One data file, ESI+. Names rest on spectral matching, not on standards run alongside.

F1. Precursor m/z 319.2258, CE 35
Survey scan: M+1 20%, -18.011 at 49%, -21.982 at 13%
strong (>30%): 301.215 [C20H29O2+ loss of H2O] 67.054 [C5H7+] 93.069 [C7H9+] 131.085 [C10H11+] 105.069 [C8H9+] 81.069 [C6H9+] 145.100 [C11H13+] 117.069 [C9H9+] 143.085 [C11H11+] 129.069 [C10H9+]
Interpretation: Composition C20H31O3+; not identified further. Estimated probability 1.00. It comes off at 129 s.

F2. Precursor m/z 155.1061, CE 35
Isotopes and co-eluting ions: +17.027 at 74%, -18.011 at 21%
strong (>30%): 67.054 [C5H7+ loss of C4H8O2]
medium (5-30%): 55.054 [C4H7+] 109.101 [C8H13+ loss of CH2O2] 81.069 [C6H9+ loss of C3H6O2] 91.054 [C7H7+ loss of C2H8O2] 95.085 [C7H11+ loss of C2H4O2]
weak (<5%): 109.097 89.995 81.900 121.917
Interpretation: Composition C9H15O2+; not identified further. Estimated probability 1.00. It comes off at 129 s.

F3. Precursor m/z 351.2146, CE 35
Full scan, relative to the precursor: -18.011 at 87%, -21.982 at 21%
strong (>30%): 351.214 [precursor]
medium (5-30%): 287.200 [C19H27O2+ loss of CH2O2 + H2O] 107.085 [C8H11+] 315.193 [C20H27O3+ loss of 2 H2O] 333.204 [C20H29O4+ loss of H2O] 151.111 [C10H15O+] 167.106 [C10H15O2+] 105.069 [C8H9+] 95.049 [C6H7O+] 81.033 [C5H5O+]
Interpretation: Best ion formula, uncertain: C20H31O5+. Estimated probability 0.80. It comes off at 130 s.

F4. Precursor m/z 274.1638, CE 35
strong (>30%): 274.164 [precursor] 71.049 [C4H7O+]
medium (5-30%): 98.060 [C5H8NO+] 174.075 [C7H12NO4+] 70.065 [C4H8N+] 102.054 [C4H8NO2+] 81.069 [C6H9+] 256.190 96.005 230.182
Interpretation: Composition C13H24NO5+; not identified further. Estimated probability 0.92. It comes off at 132 s.

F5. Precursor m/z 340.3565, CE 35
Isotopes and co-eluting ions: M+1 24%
strong (>30%): 340.356 [precursor]
medium (5-30%): 155.142 [C10H19O+] 186.221 [C12H28N+] 200.200 [C12H26NO+]
weak (<5%): 71.085 [C5H11+] 71.049 [C4H7O+] 85.101 [C6H13+] 95.085 [C7H11+] 99.080 [C6H11O+] 85.064 [C5H9O+]
Interpretation: Composition C22H46NO+; not identified further. Estimated probability 0.96. It comes off at 132 s.

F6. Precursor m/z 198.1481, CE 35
strong (>30%): 91.054 [C7H7+] 198.148 [precursor] 69.070 [C5H9+] 125.034 153.127 [C10H17O+ loss of CH3NO]
medium (5-30%): 135.116 [C10H15+ loss of CH5NO2] 93.069 [C7H9+] 98.059 [C5H8NO+] 152.142 [C10H18N+ loss of CH2O2] 163.966
Interpretation: Composition C11H20NO2+; not identified further. Estimated probability 0.92. It comes off at 133 s.

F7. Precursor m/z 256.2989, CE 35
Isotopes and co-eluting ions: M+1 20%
strong (>30%): 58.065 [C3H8N+]
medium (5-30%): 72.080 [C4H10N+] 240.268 [C16H34N+ loss of CH4] 62.060 57.070 [C4H9+] 86.096 [C5H12N+] 148.963 71.085 [C5H11+] 81.069 250.304
Interpretation: Composition C17H38N+; not identified further. Class: Organonitrogen compounds. Estimated probability 1.00. It comes off at 136 s.
Chance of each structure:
  Trimethyltetradecylammonium, CCCCCCCCCCCCCC[N+](C)(C)C as [M]+ (25%)
  N,N-dimethylpentadecan-1-amine, CCCCCCCCCCCCCCCN(C)C as [M+H]+ (3%)
  not listed (72%)

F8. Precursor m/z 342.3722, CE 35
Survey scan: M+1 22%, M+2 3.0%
strong (>30%): 342.372 [precursor]
medium (5-30%): 186.221 [C12H28N+]
weak (<5%): 83.085 [C6H11+] 184.205 [C12H26N+] 69.069 [C5H9+] 202.216 [C12H28NO+] 97.101 [C7H13+] 71.085 [C5H11+]
Interpretation: Composition C22H48NO+; not identified further. Estimated probability 0.99. It comes off at 136 s.

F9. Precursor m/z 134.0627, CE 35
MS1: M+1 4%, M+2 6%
strong (>30%): 134.063 [precursor] 59.990 [CH2NS+ loss of C4H10O] 88.021 [C3H6NS+ loss of C2H6O]
medium (5-30%): 106.032 [C3H8NOS+ loss of C2H4] 56.049 [C3H6N+ loss of C2H6OS] 116.052 [C5H10NS+ loss of H2O] 78.000 [CH4NOS+ loss of C4H8]
weak (<5%): 105.024 50.990 [H3OS+ loss of C5H9N] 72.080 [C4H10N+ loss of CH2OS]
Interpretation: Likely formula C5H11NOS ([M+H]+, ion C5H12NOS+). Estimated probability 0.98. It comes off at 138 s.

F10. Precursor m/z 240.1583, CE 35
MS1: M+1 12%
strong (>30%): 240.159 [precursor] 142.086 [C7H12NO2+ loss of C6H10O] 194.153 [C12H20NO+ loss of CH2O2]
medium (5-30%): 70.065 [C4H8N+] 96.080 [C6H10N+] 71.085 [C5H11+] 231.991 99.080 [C6H11O+]
weak (<5%): 73.947
Interpretation: Likely formula C13H21NO3 ([M+H]+, ion C13H22NO3+). Class: Carboxylic acids and derivatives. Estimated probability 0.71. It comes off at 139 s.

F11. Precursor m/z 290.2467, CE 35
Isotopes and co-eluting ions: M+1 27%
strong (>30%): 219.173 [C15H23O+ loss of C4H9N]
medium (5-30%): 203.142 [C14H19O+ loss of C5H13N] 72.080 [C4H10N+]
weak (<5%): 290.247 [precursor]
Interpretation: Composition C19H32NO+; not identified further. Class: Benzene and substituted derivatives. Estimated probability 0.99. It comes off at 142 s.

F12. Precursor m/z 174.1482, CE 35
strong (>30%): 174.148 [precursor] 118.086 [C5H12NO2+ loss of C4H8] 100.075 [C5H10NO+ loss of C4H10O] 62.023 [CH4NO2+] 57.070 [C4H9+] 68.049 [C4H6N+]
medium (5-30%): 114.054 86.096 [C5H12N+ loss of C4H8O2] 128.106 [C7H14NO+ loss of C2H6O] 86.060 [C4H8NO+ loss of C5H12O]
Interpretation: Likely formula C9H19NO2 ([M+H]+, ion C9H20NO2+). Class: Carboxylic acids and derivatives. Estimated probability 0.93. It comes off at 144 s.

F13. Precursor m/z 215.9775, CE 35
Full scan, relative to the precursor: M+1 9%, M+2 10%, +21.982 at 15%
strong (>30%): 215.977 [precursor] 134.005 [C7H4NS+ from *c1nc2ccccc2s1] 152.016 [C7H6NOS+ loss of O2S]
medium (5-30%): 169.972 [C6H4NOS2+ loss of CH2O2] 106.028 [C6H4NO+] 90.033 [C6H4N+] 153.976 [C6H4NS2+ loss of CH2O3] 141.978 [C5H4NS2+ loss of C2H2O3] 58.065 114.966 [C4H3S2+]
Interpretation: Level 2: 2-Benzothiazolesulfonic acid | C7H5NO3S2 | [M+H]+ | O=S(=O)(O)c1nc2ccccc2s1. (Organoheterocyclic compounds > Benzothiazoles). It comes off at 145 s.

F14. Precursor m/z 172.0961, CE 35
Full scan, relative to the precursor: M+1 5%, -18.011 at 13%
strong (>30%): 172.096 [precursor] 68.049 [C4H6N+]
weak (<5%): 86.060 [C4H8NO+ loss of C4H6O2] 69.033 [C4H5O+] 70.065 [C4H8N+] 80.049 [C5H6N+ loss of C3H8O3] 100.075 [C5H10NO+ loss of C3H4O2] 61.936 60.944 67.054 [C5H7+]
Interpretation: Composition C8H14NO3+; not identified further. Estimated probability 1.00. It comes off at 147 s.

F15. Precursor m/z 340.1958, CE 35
strong (>30%): 103.038 [C4H7O3+] 89.059 [C4H9O2+] 340.196 [precursor] 87.044 [C4H7O2+] 133.085 [C6H13O3+]
medium (5-30%): 129.102 323.169 [C14H27O8+ loss of NH3] 131.070 [C6H11O3+] 268.816 171.915
Interpretation: Composition C14H30NO8+; not identified further. Estimated probability 0.99. It comes off at 148 s.
Chance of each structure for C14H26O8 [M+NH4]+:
  1,4,7,10,13,16,19-heptaoxacyclohenicosan-2-one, O=C1COCCOCCOCCOCCOCCOCCO1 (13%)
  C=COCCOCCOCCOCCOCCOCC(=O)O (5%)
  CC(C)(C)OC(=O)COCCOCCOCCOCC(=O)O (3%)
  not listed (79%)

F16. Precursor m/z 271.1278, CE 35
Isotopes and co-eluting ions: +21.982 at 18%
strong (>30%): 128.070 [C6H10NO2+] 70.065 [C4H8N+] 116.070 [C5H10NO2+]
medium (5-30%): 114.054 [C5H8NO2+] 83.049 [C5H7O+] 84.080 [C5H10N+] 130.086 [C6H12NO2+] 86.096 [C5H12N+] 140.070 [C7H10NO2+] 225.123
Interpretation: Likely formula C12H18N2O5 ([M+H]+, ion C12H19N2O5+). Class: Carboxylic acids and derivatives. Estimated probability 0.96. It comes off at 148 s.
Chance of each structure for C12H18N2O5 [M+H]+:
  COC(=O)C1CCCN1C(=O)N1CCCC1C(=O)O (13%)
  not listed (87%)

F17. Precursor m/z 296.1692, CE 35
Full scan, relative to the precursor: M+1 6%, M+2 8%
strong (>30%): 103.038 [C4H7O3+] 87.044 [C4H7O2+] 89.059 [C4H9O2+]
medium (5-30%): 131.070 [C6H11O3+] 279.143 [C12H23O7+ loss of NH3] 133.085 [C6H13O3+] 139.086 177.111 [C8H17O4+] 251.148 [C11H23O6+ loss of CH3NO] 175.096 [C8H15O4+]
Interpretation: Composition C12H26NO7+; not identified further. Estimated probability 0.91. It comes off at 148 s.

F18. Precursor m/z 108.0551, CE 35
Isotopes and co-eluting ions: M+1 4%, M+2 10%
strong (>30%): 81.044 [C4H5N2+ loss of HCN]
medium (5-30%): 108.055 [precursor] 54.033 [C3H4N+ loss of C2H2N2]
weak (<5%): 99.055
Interpretation: Likely formula C5H5N3 ([M+H]+, ion C5H6N3+). Estimated probability 1.00. It comes off at 150 s.
Chance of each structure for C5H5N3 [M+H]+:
  2-(1H-imidazol-5-yl)acetonitrile, N#CCc1cnc[nH]1 (41%)
  not listed (59%)

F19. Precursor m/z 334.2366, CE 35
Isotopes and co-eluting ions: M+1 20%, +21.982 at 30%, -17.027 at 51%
strong (>30%): 219.173 [C15H23O+]
medium (5-30%): 116.070 [C5H10NO2+] 203.142 [C14H19O+]
weak (<5%): 70.065 [C4H8N+]
Interpretation: Likely formula C20H31NO3 ([M+H]+, ion C20H32NO3+). Class: Carboxylic acids and derivatives. Estimated probability 1.00. It comes off at 157 s.
Chance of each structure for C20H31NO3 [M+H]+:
  CC(C)(C)c1cc(CN2CCCC2C(=O)O)cc(C(C)(C)C)c1O (in silico) (22%)
  not listed (78%)

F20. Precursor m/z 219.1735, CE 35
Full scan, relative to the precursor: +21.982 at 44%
strong (>30%): 219.173 [precursor] 203.142 [C14H19O+ loss of CH4]
medium (5-30%): 119.085 [C9H11+] 133.101 [C10H13+ loss of C5H10O] 105.069 [C8H9+]
weak (<5%): 121.101 [C9H13+ loss of C6H10O] 93.069 [C7H9+] 87.044 161.132 [C12H17+ loss of C3H6O] 145.100 [C11H13+ loss of C4H10O]
Interpretation: Composition C15H23O+; not identified further. Class: Benzene and substituted derivatives. Estimated probability 1.00. It comes off at 158 s.

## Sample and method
Organism or sample type: Homo sapiens
MS platform: Obitrap ID-X Tribrid
Material: tibial bone
Method: HILIC, positive ESI, metabolomics
Clinical group: deceased body donor
Time: 2-10 days (fresh, pre-placement)
Decomposition stage: Fresh
Data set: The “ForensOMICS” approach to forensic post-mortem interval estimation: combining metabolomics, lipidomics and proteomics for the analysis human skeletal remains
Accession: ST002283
